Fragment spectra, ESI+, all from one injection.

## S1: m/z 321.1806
mass: 83.086 rel: 0.233 annotation: C6H11+ / mass: 108.081 rel: 0.556 annotation: C7H10N+ / mass: 126.091 rel: 0.471 annotation: C7H12NO+ / mass: 136.076 rel: 0.181 annotation: C8H10NO+ / mass: 150.091 rel: 0.789 annotation: C9H12NO+ /
mass: 168.102 rel: 1.000 annotation: C9H14NO2+ / mass: 178.086 rel: 0.580 annotation: C10H12NO2+ / mass: 196.097 rel: 0.247 annotation: C10H14NO3+ / mass: 275.175 rel: 0.328 annotation: C16H23N2O2+ / mass: 303.170 rel: 0.254 annotation: C17H23N2O3+
Call: Likely formula C17H24N2O4 ([M+H]+, ion C17H25N2O4+). (p = 0.92). RT = 220 s

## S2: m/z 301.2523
mass: 81.070 rel: 0.304 annotation: C6H9+ / mass: 107.086 rel: 0.281 annotation: C8H11+ / mass: 109.102 rel: 0.319 annotation: C8H13+ / mass: 121.101 rel: 0.335 annotation: C9H13+ / mass: 123.117 rel: 0.322 annotation: C9H15+ /
mass: 135.117 rel: 0.375 annotation: C10H15+ / mass: 159.117 rel: 0.368 annotation: C12H15+ / mass: 161.132 rel: 0.334 annotation: C12H17+ / mass: 283.242 rel: 1.000 annotation: C21H31+ / mass: 301.252 rel: 0.980 annotation: precursor
Call: Ion formula C21H33O+; adduct and structure open. Likely class: Steroids and steroid derivatives. (p = 1.00). RT = 226 s

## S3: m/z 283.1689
mass: 95.086 rel: 0.107 annotation: C7H11+ / mass: 131.085 rel: 0.115 annotation: C10H11+ / mass: 143.085 rel: 0.153 annotation: C11H11+ / mass: 181.101 rel: 0.093 annotation: C14H13+ / mass: 189.091 rel: 0.216 annotation: C12H13O2+ /
mass: 195.117 rel: 0.111 annotation: C15H15+ / mass: 203.107 rel: 0.084 annotation: C13H15O2+ / mass: 227.107 rel: 0.111 annotation: C15H15O2+ / mass: 237.164 rel: 0.447 annotation: C18H21+ / mass: 283.169 rel: 1.000 annotation: precursor
Call: Ion formula C19H23O2+; adduct and structure open. (p = 0.90). RT = 238 s

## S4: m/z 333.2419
mass: 95.086 rel: 0.190 annotation: C7H11+ / mass: 107.086 rel: 0.189 annotation: C8H11+ / mass: 109.101 rel: 0.203 annotation: C8H13+ / mass: 133.101 rel: 0.186 annotation: C10H13+ / mass: 159.117 rel: 0.196 annotation: C12H15+ /
mass: 269.190 rel: 0.240 annotation: C19H25O+ / mass: 297.221 rel: 0.231 annotation: C21H29O+ / mass: 315.195 rel: 0.220 / mass: 315.232 rel: 0.412 annotation: C21H31O2+ / mass: 333.243 rel: 1.000 annotation: precursor
Call: Ion formula C21H33O3+; adduct and structure open. Likely class: Steroids and steroid derivatives. (p = 1.00). RT = 239 s

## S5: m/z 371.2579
mass: 95.086 rel: 0.178 annotation: C7H11+ / mass: 145.101 rel: 0.195 annotation: C11H13+ / mass: 147.116 rel: 0.160 annotation: C11H15+ / mass: 157.101 rel: 0.208 annotation: C12H13+ / mass: 159.117 rel: 0.200 annotation: C12H15+ /
mass: 211.148 rel: 0.177 annotation: C16H19+ / mass: 335.237 rel: 0.361 annotation: C24H31O+ / mass: 353.247 rel: 0.935 annotation: C24H33O2+ / mass: 354.249 rel: 0.145 / mass: 371.257 rel: 1.000 annotation: precursor
Call: Ion formula C24H35O3+; adduct and structure open. Likely class: Steroids and steroid derivatives. (p = 1.00). RT = 221 s

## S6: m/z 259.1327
mass: 69.071 rel: 0.182 annotation: C5H9+ / mass: 81.070 rel: 0.228 annotation: C6H9+ / mass: 123.044 rel: 0.376 annotation: C7H7O2+ / mass: 136.112 rel: 0.508 / mass: 161.060 rel: 0.563 annotation: C10H9O2+ /
mass: 163.075 rel: 0.772 annotation: C10H11O2+ / mass: 171.116 rel: 0.173 annotation: C13H15+ / mass: 212.083 rel: 0.242 annotation: C14H12O2+• / mass: 213.164 rel: 0.318 / mass: 259.132 rel: 1.000 annotation: precursor
Call: Ion formula C16H19O3+; adduct and structure open. (p = 0.98). RT = 222 s

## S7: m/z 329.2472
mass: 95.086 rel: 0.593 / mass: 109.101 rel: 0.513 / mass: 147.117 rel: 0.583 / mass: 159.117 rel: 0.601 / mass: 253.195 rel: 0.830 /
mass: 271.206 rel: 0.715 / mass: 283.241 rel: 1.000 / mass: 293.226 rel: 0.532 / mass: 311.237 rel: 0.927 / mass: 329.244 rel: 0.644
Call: No annotation. RT = 226 s

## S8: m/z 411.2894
mass: 81.070 rel: 0.379 annotation: C6H9+ / mass: 95.086 rel: 0.175 annotation: C7H11+ / mass: 107.086 rel: 0.143 annotation: C8H11+ / mass: 145.101 rel: 0.138 annotation: C11H13+ / mass: 157.101 rel: 0.570 annotation: C12H13+ /
mass: 159.117 rel: 0.267 annotation: C12H15+ / mass: 197.132 rel: 0.159 annotation: C15H17+ / mass: 211.148 rel: 0.172 annotation: C16H19+ / mass: 253.195 rel: 0.193 annotation: C19H25+ / mass: 411.288 rel: 1.000 annotation: precursor
Call: Ion formula C27H39O3+; adduct and structure open. Likely class: Steroids and steroid derivatives. (p = 1.00). RT = 240 s

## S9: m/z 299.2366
mass: 95.086 rel: 0.139 annotation: C7H11+ / mass: 109.101 rel: 0.129 annotation: C8H13+ / mass: 121.101 rel: 0.150 annotation: C9H13+ / mass: 135.117 rel: 0.128 annotation: C10H15+ / mass: 145.101 rel: 0.164 annotation: C11H13+ /
mass: 147.117 rel: 0.132 annotation: C11H15+ / mass: 201.164 rel: 0.130 annotation: C15H21+ / mass: 271.242 rel: 0.128 annotation: C20H31+ / mass: 281.226 rel: 0.549 annotation: C21H29+ / mass: 299.237 rel: 1.000 annotation: precursor
Call: Ion formula C21H31O+; adduct and structure open. Likely class: Steroids and steroid derivatives. (p = 1.00). RT = 241 s

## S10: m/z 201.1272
mass: 119.086 rel: 0.086 annotation: C9H11+ / mass: 131.085 rel: 0.117 annotation: C10H11+ / mass: 145.065 rel: 0.112 annotation: C10H9O+ / mass: 145.101 rel: 0.236 annotation: C11H13+ / mass: 155.085 rel: 0.133 annotation: C12H11+ /
mass: 159.117 rel: 0.149 annotation: C12H15+ / mass: 173.096 rel: 0.127 annotation: C12H13O+ / mass: 173.132 rel: 0.141 annotation: C13H17+ / mass: 183.117 rel: 0.194 annotation: C14H15+ / mass: 201.127 rel: 1.000 annotation: precursor
Call: Ion formula C14H17O+; adduct and structure open. (p = 1.00). RT = 239 s

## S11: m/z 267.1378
mass: 84.081 rel: 0.073 / mass: 107.049 rel: 1.000 annotation: C7H7O+ / mass: 121.065 rel: 0.087 annotation: C8H9O+ / mass: 133.065 rel: 0.319 annotation: C9H9O+ / mass: 147.080 rel: 0.189 annotation: C10H11O+ /
mass: 159.080 rel: 0.141 annotation: C11H11O+ / mass: 173.096 rel: 0.059 annotation: C12H13O+ / mass: 267.138 rel: 0.271 annotation: precursor
Call: Ion formula C18H19O2+; adduct and structure open. (p = 1.00). RT = 222 s

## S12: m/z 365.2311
mass: 81.070 rel: 0.454 annotation: C6H9+ / mass: 107.086 rel: 0.494 annotation: C8H11+ / mass: 119.086 rel: 0.368 annotation: C9H11+ / mass: 133.101 rel: 0.483 annotation: C10H13+ / mass: 145.101 rel: 0.334 annotation: C11H13+ /
mass: 147.117 rel: 0.421 annotation: C11H15+ / mass: 159.117 rel: 0.422 annotation: C12H15+ / mass: 311.199 rel: 0.350 / mass: 329.211 rel: 0.636 annotation: C21H29O3+ / mass: 365.234 rel: 1.000 annotation: precursor
Call: Likely formula C21H32O5 ([M+H]+, ion C21H33O5+). (p = 0.85). RT = 240 s.
Chance of each structure for C21H32O5 [M+H]+: Tetrahydrocortisone, CC12CCC(O)CC1CCC1C2C(=O)CC2(C)C1CCC2(O)C(=O)CO 0.30; 3a,11b,21-Trihydroxy-20-oxo-5b-pregnan-18-al, CC12CCC(O)CC1CCC1C2C(O)CC2(C=O)C(C(=O)CO)CCC12 0.15; Tetrahydroaldosterone, CC12CCC(O)CC1CCC1C2C2CC3(C(O)O2)C(C(=O)CO)CCC13 0.07; CC12CCC(O)CC1CCC1C2C2CC34C(O2)OC(O)(CO)C3CCC14 0.04; none of these 0.44

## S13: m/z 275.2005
mass: 81.070 rel: 0.377 annotation: C6H9+ / mass: 95.086 rel: 0.975 annotation: C7H11+ / mass: 107.086 rel: 0.374 annotation: C8H11+ / mass: 121.101 rel: 0.753 annotation: C9H13+ / mass: 133.101 rel: 0.349 annotation: C10H13+ /
mass: 161.060 rel: 0.497 annotation: C10H9O2+ / mass: 173.133 rel: 0.492 annotation: C13H17+ / mass: 206.117 rel: 0.578 / mass: 229.195 rel: 0.860 annotation: C17H25+ / mass: 275.200 rel: 1.000 annotation: precursor
Call: Ion formula C18H27O2+; adduct and structure open. (p = 1.00). RT = 226 s

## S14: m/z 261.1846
mass: 83.086 rel: 0.081 annotation: C6H11+ / mass: 133.101 rel: 0.162 annotation: C10H13+ / mass: 145.101 rel: 0.066 annotation: C11H13+ / mass: 147.117 rel: 0.088 annotation: C11H15+ / mass: 159.117 rel: 0.462 annotation: C12H15+ /
mass: 187.148 rel: 0.075 annotation: C14H19+ / mass: 215.179 rel: 1.000 annotation: C16H23+ / mass: 216.183 rel: 0.078 / mass: 243.174 rel: 0.110 annotation: C17H23O+ / mass: 261.185 rel: 0.458 annotation: precursor
Call: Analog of (5xi,9xi,13alpha)-Pimara-7,15-dien-18-oic acid (C=CC1(C)CCC2C(=CCC3C(C)(C(=O)O)CCCC23C)C1); mass difference -42.0470, -C3H6. That gives C17H24O2 ([M+H]+). Treat the relationship as a lead only. RT = 227 s

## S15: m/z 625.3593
mass: 83.086 rel: 0.076 annotation: C6H11+ / mass: 285.159 rel: 0.082 annotation: C17H21N2O2+ / mass: 301.154 rel: 0.351 annotation: C17H21N2O3+ / mass: 329.149 rel: 0.130 annotation: C18H21N2O4+ / mass: 343.165 rel: 0.362 annotation: C19H23N2O4+ /
mass: 344.173 rel: 1.000 annotation: C19H24N2O4+• / mass: 345.175 rel: 0.133 / mass: 468.249 rel: 0.875 annotation: C26H34N3O5+ / mass: 469.252 rel: 0.160 / mass: 593.333 rel: 0.349 annotation: C33H45N4O6+
Call: Likely formula C34H48N4O7 ([M+H]+, ion C34H49N4O7+). Likely class: Tetrapyrroles and derivatives. (p = 0.98). RT = 230 s

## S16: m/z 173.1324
mass: 67.055 rel: 0.085 annotation: C5H7+ / mass: 105.070 rel: 0.065 annotation: C8H9+ / mass: 117.070 rel: 0.088 annotation: C9H9+ / mass: 122.019 rel: 0.083 / mass: 131.086 rel: 0.344 annotation: C10H11+ /
mass: 145.101 rel: 0.254 annotation: C11H13+ / mass: 150.014 rel: 0.169 / mass: 155.086 rel: 0.067 / mass: 158.109 rel: 0.133 annotation: C12H14+• / mass: 173.132 rel: 1.000 annotation: precursor
Call: Ion formula C13H17+; adduct and structure open. (p = 1.00). RT = 237 s.
Chance of each structure: 4,6,7-trimethyl-1,2,3,4-tetrahydronaphthalen-1-ol, Cc1cc2c(cc1C)C(O)CCC2C as [M+H-H2O]+ 0.05; 2,2,4,7-tetramethyl-1,3-dihydroinden-1-ol, Cc1ccc(C)c2c1CC(C)(C)C2O as [M+H-H2O]+ 0.04; 1,1,6-Trimethyl-1,2-dihydronaphthalene, Cc1ccc2c(c1)C=CCC2(C)C as [M+H]+ 0.03; none of these 0.88

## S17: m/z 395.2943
mass: 81.070 rel: 0.212 annotation: C6H9+ / mass: 95.086 rel: 0.126 annotation: C7H11+ / mass: 109.102 rel: 0.279 annotation: C8H13+ / mass: 119.086 rel: 0.150 annotation: C9H11+ / mass: 145.101 rel: 0.146 annotation: C11H13+ /
mass: 157.101 rel: 0.145 annotation: C12H13+ / mass: 159.117 rel: 0.161 annotation: C12H15+ / mass: 178.086 rel: 0.172 / mass: 377.284 rel: 0.422 annotation: C27H37O+ / mass: 395.295 rel: 1.000 annotation: precursor
Call: Ion formula C27H39O2+; adduct and structure open. (p = 0.96). RT = 228 s.
Chance of each structure: Cryptogenin, CC(CO)CCC(=O)C(C)C1C(=O)CC2C3CC=C4CC(O)CCC4(C)C3CCC21C as [M+H-2H2O]+ 0.06; C=C1C(=CC=C2CCCC3(C)C(C(C)CC=CC(C)(C)O)=CCC23)CC(O)CC1O as [M+H-H2O]+ 0.04; Calcipotriol, C=C1C(=CC=C2CCCC3(C)C2CCC3C(C)C=CC(O)C2CC2)CC(O)CC1O as [M+H-H2O]+ 0.03; CC(CO)CCC(=O)C(C)C1CCC2C3CC=C4CC(O)CCC4(C)C3CC(=O)C12C as [M+H-2H2O]+ 0.03; none of these 0.84

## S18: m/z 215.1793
mass: 81.070 rel: 0.109 annotation: C6H9+ / mass: 105.070 rel: 0.121 annotation: C8H9+ / mass: 119.086 rel: 0.094 annotation: C9H11+ / mass: 131.085 rel: 0.098 annotation: C10H11+ / mass: 133.101 rel: 0.182 annotation: C10H13+ /
mass: 145.101 rel: 0.144 annotation: C11H13+ / mass: 159.117 rel: 0.298 annotation: C12H15+ / mass: 173.132 rel: 0.115 annotation: C13H17+ / mass: 197.133 rel: 0.104 / mass: 215.179 rel: 1.000 annotation: precursor
Call: Ion formula C16H23+; adduct and structure open. (p = 1.00). RT = 230 s

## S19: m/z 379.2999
mass: 81.070 rel: 0.289 annotation: C6H9+ / mass: 109.102 rel: 0.175 annotation: C8H13+ / mass: 157.101 rel: 0.442 annotation: C12H13+ / mass: 159.117 rel: 0.264 annotation: C12H15+ / mass: 183.117 rel: 0.172 annotation: C14H15+ /
mass: 197.132 rel: 0.190 annotation: C15H17+ / mass: 199.148 rel: 0.172 annotation: C15H19+ / mass: 211.148 rel: 0.195 annotation: C16H19+ / mass: 361.288 rel: 0.209 / mass: 379.300 rel: 1.000 annotation: precursor
Call: Ion formula C27H39O+; adduct and structure open. Likely class: Steroids and steroid derivatives. (p = 0.99). RT = 235 s

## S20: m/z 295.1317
mass: 191.085 rel: 0.041 annotation: C15H11+ / mass: 199.075 rel: 0.140 annotation: C13H11O2+ / mass: 209.096 rel: 0.088 annotation: C15H13O+ / mass: 211.075 rel: 0.156 annotation: C14H11O2+ / mass: 219.080 rel: 0.159 annotation: C16H11O+ /
mass: 225.091 rel: 0.064 annotation: C15H13O2+ / mass: 237.091 rel: 1.000 annotation: C16H13O2+ / mass: 238.094 rel: 0.084 / mass: 277.122 rel: 0.043 annotation: C19H17O2+ / mass: 295.132 rel: 0.121 annotation: precursor
Call: Ion formula C19H19O3+; adduct and structure open. (p = 1.00). RT = 229 s.
Chance of each structure for C19H18O3 [M+H]+: O=C1C=CCCc2ccc(O)c(c2)-c2cc(ccc2O)CC1 0.15; O=C1C=CCCCc2ccc(O)c(c2)-c2cc(ccc2O)C1 0.03; none of these 0.82

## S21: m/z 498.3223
mass: 108.048 rel: 1.000 annotation: C3H10NOS+ / mass: 110.072 rel: 0.133 / mass: 166.086 rel: 0.160 annotation: C9H12NO2+ / mass: 337.252 rel: 0.127 annotation: C24H33O+ / mass: 380.294 rel: 0.179 annotation: C23H40O4+• /
mass: 398.304 rel: 0.430 / mass: 416.316 rel: 0.193 annotation: C26H42NO3+ / mass: 434.325 rel: 0.521 / mass: 462.306 rel: 0.272 annotation: C27H44NO3S+ / mass: 498.317 rel: 0.212
Call: Likely formula C27H47NO5S ([M+H]+, ion C27H48NO5S+). Likely class: Steroids and steroid derivatives. (p = 0.94). RT = 236 s.
Chance of each structure for C27H47NO5S [M+H]+: CC(CCC(=O)NCCS(C)=O)C1CCC2C3C(O)CC4CC(O)CCC4(C)C3CC(O)C12C 0.19; CC(CCC(=O)NCCS(C)=O)C1CCC2C3C(O)C(O)C4CC(O)CCC4(C)C3CCC12C (in silico) 0.11; none of these 0.70

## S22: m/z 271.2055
mass: 95.086 rel: 0.108 annotation: C7H11+ / mass: 145.101 rel: 0.130 annotation: C11H13+ / mass: 147.117 rel: 0.115 annotation: C11H15+ / mass: 159.117 rel: 0.124 annotation: C12H15+ / mass: 171.117 rel: 0.117 annotation: C13H15+ /
mass: 173.132 rel: 0.181 annotation: C13H17+ / mass: 211.148 rel: 0.113 annotation: C16H19+ / mass: 225.163 rel: 0.111 annotation: C17H21+ / mass: 253.195 rel: 0.539 annotation: C19H25+ / mass: 271.205 rel: 1.000 annotation: precursor
Call: Ion formula C19H27O+; adduct and structure open. Likely class: Steroids and steroid derivatives. (p = 1.00). RT = 223 s

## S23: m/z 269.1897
mass: 95.086 rel: 0.071 annotation: C7H11+ / mass: 175.112 rel: 0.158 annotation: C12H15O+ / mass: 181.101 rel: 0.058 annotation: C14H13+ / mass: 189.127 rel: 0.058 annotation: C13H17O+ / mass: 195.117 rel: 0.069 annotation: C15H15+ /
mass: 209.132 rel: 0.070 annotation: C16H17+ / mass: 213.127 rel: 0.053 annotation: C15H17O+ / mass: 223.148 rel: 0.052 annotation: C17H19+ / mass: 251.179 rel: 0.226 annotation: C19H23+ / mass: 269.190 rel: 1.000 annotation: precursor
Call: Ion formula C19H25O+; adduct and structure open. (p = 1.00). RT = 239 s

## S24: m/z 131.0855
mass: 72.938 rel: 0.063 / mass: 84.081 rel: 0.040 / mass: 91.055 rel: 0.404 annotation: C7H7+ / mass: 103.055 rel: 0.126 annotation: C8H7+ / mass: 113.964 rel: 0.045 /
mass: 116.062 rel: 0.079 annotation: C9H8+• / mass: 122.019 rel: 0.060 / mass: 125.961 rel: 0.048 / mass: 129.070 rel: 0.099 / mass: 131.086 rel: 1.000 annotation: precursor
Call: Ion formula C10H11+; adduct and structure open. (p = 0.94). RT = 242 s

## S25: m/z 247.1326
mass: 99.044 rel: 0.538 annotation: C5H7O2+ / mass: 101.060 rel: 0.199 annotation: C5H9O2+ / mass: 119.086 rel: 0.205 annotation: C9H11+ / mass: 145.065 rel: 0.256 annotation: C10H9O+ / mass: 159.117 rel: 0.348 annotation: C12H15+ /
mass: 185.096 rel: 0.298 annotation: C13H13O+ / mass: 187.112 rel: 0.764 annotation: C13H15O+ / mass: 201.127 rel: 0.570 annotation: C14H17O+ / mass: 229.122 rel: 1.000 annotation: C15H17O2+ / mass: 247.133 rel: 0.599 annotation: precursor
Call: Ion formula C15H19O3+; adduct and structure open. (p = 1.00). RT = 238 s

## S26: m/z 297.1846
mass: 107.086 rel: 0.127 annotation: C8H11+ / mass: 119.086 rel: 0.147 annotation: C9H11+ / mass: 131.086 rel: 0.355 annotation: C10H11+ / mass: 133.101 rel: 0.161 annotation: C10H13+ / mass: 145.101 rel: 0.474 annotation: C11H13+ /
mass: 157.101 rel: 0.146 annotation: C12H13+ / mass: 195.117 rel: 0.166 annotation: C15H15+ / mass: 211.148 rel: 0.167 annotation: C16H19+ / mass: 251.179 rel: 0.379 annotation: C19H23+ / mass: 297.185 rel: 1.000 annotation: precursor
Call: Ion formula C20H25O2+; adduct and structure open. Likely class: Prenol lipids. (p = 1.00). RT = 239 s

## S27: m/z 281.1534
mass: 107.049 rel: 1.000 annotation: C7H7O+ / mass: 121.065 rel: 0.081 annotation: C8H9O+ / mass: 133.065 rel: 0.788 annotation: C9H9O+ / mass: 145.065 rel: 0.047 annotation: C10H9O+ / mass: 147.080 rel: 0.417 annotation: C10H11O+ /
mass: 161.096 rel: 0.084 annotation: C11H13O+ / mass: 187.112 rel: 0.405 annotation: C13H15O+ / mass: 281.154 rel: 0.133 annotation: precursor
Call: Ion formula C19H21O2+; adduct and structure open. (p = 0.98). RT = 219 s

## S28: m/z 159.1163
mass: 55.935 rel: 0.056 / mass: 91.055 rel: 0.047 annotation: C7H7+ / mass: 105.070 rel: 0.062 annotation: C8H9+ / mass: 117.070 rel: 0.144 annotation: C9H9+ / mass: 128.951 rel: 0.063 /
mass: 129.070 rel: 0.042 annotation: C10H9+ / mass: 131.086 rel: 0.251 annotation: C10H11+ / mass: 132.081 rel: 0.060 / mass: 144.093 rel: 0.078 annotation: C11H12+• / mass: 159.117 rel: 1.000 annotation: precursor
Call: Ion formula C12H15+; adduct and structure open. (p = 1.00). RT = 232 s.
Chance of each structure for C12H16O [M+H-H2O]+: 4,6-dimethyl-1,2,3,4-tetrahydronaphthalen-1-ol, Cc1ccc2c(c1)C(C)CCC2O 0.09; 1,6-dimethyl-3,4-dihydro-2H-naphthalen-1-ol, Cc1ccc2c(c1)CCCC2(C)O 0.09; 4,5-dimethyl-1,2,3,4-tetrahydronaphthalen-1-ol, Cc1cccc2c1C(C)CCC2O 0.05; 2,2,5-trimethyl-1,3-dihydroinden-1-ol, Cc1ccc2c(c1)CC(C)(C)C2O 0.03; none of these 0.74

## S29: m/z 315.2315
mass: 121.101 rel: 0.248 annotation: C9H13+ / mass: 135.117 rel: 0.209 annotation: C10H15+ / mass: 145.101 rel: 0.250 annotation: C11H13+ / mass: 147.080 rel: 0.298 annotation: C10H11O+ / mass: 147.117 rel: 0.761 annotation: C11H15+ /
mass: 149.132 rel: 0.237 annotation: C11H17+ / mass: 161.132 rel: 0.774 annotation: C12H17+ / mass: 241.195 rel: 1.000 annotation: C18H25+ / mass: 269.190 rel: 0.349 annotation: C19H25O+ / mass: 315.232 rel: 0.854 annotation: precursor
Call: Ion formula C21H31O2+; adduct and structure open. (p = 1.00). RT = 241 s

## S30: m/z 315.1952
mass: 95.086 rel: 0.135 annotation: C7H11+ / mass: 145.101 rel: 0.231 annotation: C11H13+ / mass: 147.080 rel: 0.306 annotation: C10H11O+ / mass: 147.117 rel: 0.142 annotation: C11H15+ / mass: 157.101 rel: 0.149 annotation: C12H13+ /
mass: 175.112 rel: 0.820 annotation: C12H15O+ / mass: 251.179 rel: 0.367 annotation: C19H23+ / mass: 269.190 rel: 1.000 annotation: C19H25O+ / mass: 297.186 rel: 0.304 annotation: C20H25O2+ / mass: 315.196 rel: 0.933 annotation: precursor
Call: Ion formula C20H27O3+; adduct and structure open. (p = 1.00). RT = 238 s

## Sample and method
Sample origin: Rattus norvegicus
Mass spectrometer: Q Exactive
Treatment: prebiotic diet (GOS and polydextrose)
Method: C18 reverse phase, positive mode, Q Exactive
Extract: methanol-water methanol-water (1:1)
Time: time point 2
Strain: Sprague Dawley
Latitude and longitude as deposited: 42.06 N, 87.67 W
Material: feces
Project: ONR Primary - Stool and Plasma
Accession: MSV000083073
